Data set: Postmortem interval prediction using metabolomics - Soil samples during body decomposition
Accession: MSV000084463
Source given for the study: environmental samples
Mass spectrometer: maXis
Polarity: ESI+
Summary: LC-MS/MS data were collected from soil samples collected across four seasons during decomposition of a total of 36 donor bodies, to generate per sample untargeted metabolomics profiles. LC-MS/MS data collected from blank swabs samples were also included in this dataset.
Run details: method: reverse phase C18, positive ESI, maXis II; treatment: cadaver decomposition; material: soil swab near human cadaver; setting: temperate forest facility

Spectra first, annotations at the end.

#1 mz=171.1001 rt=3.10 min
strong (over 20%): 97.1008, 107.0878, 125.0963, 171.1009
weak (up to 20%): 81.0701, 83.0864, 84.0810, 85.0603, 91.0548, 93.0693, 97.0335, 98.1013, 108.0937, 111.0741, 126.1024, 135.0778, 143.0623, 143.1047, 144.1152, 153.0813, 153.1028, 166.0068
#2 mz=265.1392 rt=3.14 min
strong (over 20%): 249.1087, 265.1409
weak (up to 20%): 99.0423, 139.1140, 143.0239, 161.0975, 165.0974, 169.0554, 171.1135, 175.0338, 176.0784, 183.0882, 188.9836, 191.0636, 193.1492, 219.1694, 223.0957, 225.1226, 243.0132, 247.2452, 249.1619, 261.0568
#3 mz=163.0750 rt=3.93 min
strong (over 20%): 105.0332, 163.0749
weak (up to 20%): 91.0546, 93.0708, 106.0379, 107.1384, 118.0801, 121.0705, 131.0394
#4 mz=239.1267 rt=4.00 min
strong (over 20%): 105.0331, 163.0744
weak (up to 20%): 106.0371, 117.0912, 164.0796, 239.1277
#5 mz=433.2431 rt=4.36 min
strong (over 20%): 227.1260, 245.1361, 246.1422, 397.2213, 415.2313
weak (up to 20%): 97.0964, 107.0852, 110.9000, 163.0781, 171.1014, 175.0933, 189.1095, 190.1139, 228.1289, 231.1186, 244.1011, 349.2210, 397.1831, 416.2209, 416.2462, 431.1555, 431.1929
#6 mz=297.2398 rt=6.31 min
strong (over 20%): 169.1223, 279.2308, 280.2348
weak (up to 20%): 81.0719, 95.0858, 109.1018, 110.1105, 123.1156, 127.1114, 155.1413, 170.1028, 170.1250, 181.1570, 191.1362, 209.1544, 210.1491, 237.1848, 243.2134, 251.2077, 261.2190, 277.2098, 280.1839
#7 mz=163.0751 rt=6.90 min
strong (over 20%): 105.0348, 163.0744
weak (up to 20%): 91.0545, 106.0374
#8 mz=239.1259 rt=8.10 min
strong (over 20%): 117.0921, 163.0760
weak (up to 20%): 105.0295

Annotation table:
1 (171.1001): Composition C9H15O3+; not identified further.
Peak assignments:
171.1009 C9H15O3+ (precursor)
143.1047 C8H15O2+ loss of CO
125.0963 C8H13O+ loss of CH2O2
97.1008 C7H13+ loss of C2H2O3
93.0693 C7H9+ loss of C2H6O3
83.0864 C6H11+ loss of C3H4O3
2 (265.1392): No annotation.
3 (163.0750): Composition C10H11O2+; not identified further.
Structure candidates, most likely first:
Allyl benzoate, C=CCOC(=O)c1ccccc1 as [M+H]+: 23%
Benzoylacetone, CC(=O)CC(=O)c1ccccc1 as [M+H]+: 11%
3-hydroxypropyl benzoate, O=C(OCCCO)c1ccccc1 as [M+H-H2O]+: 6%
none of these: 60%
Peak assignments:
163.0749 C10H11O2+ (precursor)
105.0332 C7H5O+ loss of C3H6O
4 (239.1267): C13H19O4+; most likely C13H18O4 as [M+H]+. No structure assigned. Class: Benzene and substituted derivatives.
Structure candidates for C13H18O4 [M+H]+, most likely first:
1-(2-hydroxypropoxy)propan-2-yl benzoate, CC(O)COCC(C)OC(=O)c1ccccc1: 30%
3-(3-hydroxypropoxy)propyl benzoate, O=C(OCCCOCCCO)c1ccccc1: 12%
2-(2-hydroxypropoxy)propyl benzoate, CC(O)COC(C)COC(=O)c1ccccc1: 6%
1-(1-hydroxypropan-2-yloxy)propan-2-yl benzoate, CC(CO)OCC(C)OC(=O)c1ccccc1: 6%
2-(1-hydroxypropan-2-yloxy)propyl benzoate, CC(CO)OC(C)COC(=O)c1ccccc1: 3%
none of these: 43%
Peak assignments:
239.1277 C13H19O4+ (precursor)
163.0744 C10H11O2+ loss of C3H8O2
105.0331 C7H5O+ loss of C6H14O3
5 (433.2431): Ion formula probably C21H37O9+.
Peak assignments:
415.2313 C21H35O8+ loss of H2O
397.2213 C21H33O7+ loss of 2 H2O
349.2210 C17H33O7+ loss of C4H4O2
245.1361 C12H21O5+ loss of C9H16O4
231.1186 C18H15+
227.1260 C12H19O4+
171.1014 C9H15O3+
107.0852 C8H11+
6 (297.2398): Composition C18H33O3+; not identified further.
Peak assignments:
279.2308 C18H31O2+ loss of H2O
261.2190 C18H29O+ loss of 2 H2O
169.1223 C10H17O2+ loss of C8H16O
127.1114 C8H15O+ loss of C10H18O2
123.1156 C9H15+ loss of C9H18O3
109.1018 C8H13+ loss of C10H20O3
95.0858 C7H11+
7 (163.0751): Composition C10H11O2+; not identified further.
Structure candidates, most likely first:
Allyl benzoate, C=CCOC(=O)c1ccccc1 as [M+H]+: 21%
Benzoylacetone, CC(=O)CC(=O)c1ccccc1 as [M+H]+: 11%
3-hydroxypropyl benzoate, O=C(OCCCO)c1ccccc1 as [M+H-H2O]+: 6%
none of these: 62%
Peak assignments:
163.0744 C10H11O2+ (precursor)
105.0348 C7H5O+ loss of C3H6O
91.0545 C7H7+ loss of C3H4O2
8 (239.1259): C13H19O4+; most likely C13H18O4 as [M+H]+. No structure assigned. Class: Benzene and substituted derivatives.
Structure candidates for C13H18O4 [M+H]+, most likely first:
1-(2-hydroxypropoxy)propan-2-yl benzoate, CC(O)COCC(C)OC(=O)c1ccccc1: 20%
1-(1-hydroxypropan-2-yloxy)propan-2-yl benzoate, CC(CO)OCC(C)OC(=O)c1ccccc1: 7%
none of these: 73%
Peak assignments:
163.0760 C10H11O2+ loss of C3H8O2
117.0921 C6H13O2+ loss of C7H6O2
